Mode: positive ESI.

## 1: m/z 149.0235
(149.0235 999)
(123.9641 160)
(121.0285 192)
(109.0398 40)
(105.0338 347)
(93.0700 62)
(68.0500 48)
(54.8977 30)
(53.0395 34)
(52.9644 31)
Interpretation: The ion is C8H5O3+. Estimated probability 0.93. tR 211 s.
Peak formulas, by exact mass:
  149.0235 precursor
  121.0285 C7H5O2+ loss of CO
  105.0338 C7H5O+ loss of CO2

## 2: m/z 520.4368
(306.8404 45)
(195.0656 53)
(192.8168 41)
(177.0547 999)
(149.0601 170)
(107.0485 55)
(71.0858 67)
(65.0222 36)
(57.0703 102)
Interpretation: Ion C32H58NO4+, likely [M+NH4]+ of C32H54O4; structure open. Estimated probability 0.98. tR 214 s.
Peak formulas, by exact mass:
  195.0656 C10H11O4+
  177.0547 C10H9O3+
  149.0601 C9H9O2+
  107.0485 C7H7O+
  71.0858 C5H11+
  57.0703 C4H9+

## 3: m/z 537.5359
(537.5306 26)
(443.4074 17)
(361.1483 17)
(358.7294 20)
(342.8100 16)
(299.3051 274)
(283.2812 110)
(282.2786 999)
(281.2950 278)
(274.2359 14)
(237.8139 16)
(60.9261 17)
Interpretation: Ion C34H69N2O2+, likely [M+H]+ of C34H68N2O2; structure open. Likely class: Fatty Acyls. Estimated probability 1.00. tR 218 s.
Peak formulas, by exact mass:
  537.5306 precursor
  299.3051 C18H39N2O+
  282.2786 C18H36NO+
  281.2950 C18H37N2+
Candidates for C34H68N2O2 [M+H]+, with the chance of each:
  0.58 N-[2-(hexadecanoylamino)ethyl]hexadecanamide, CCCCCCCCCCCCCCCC(=O)NCCNC(=O)CCCCCCCCCCCCCCC
  0.42 something else

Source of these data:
Mass spectrometer: Q Exactive
Run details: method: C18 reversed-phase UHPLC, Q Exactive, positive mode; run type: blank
Title: SEED - Rat Cecum
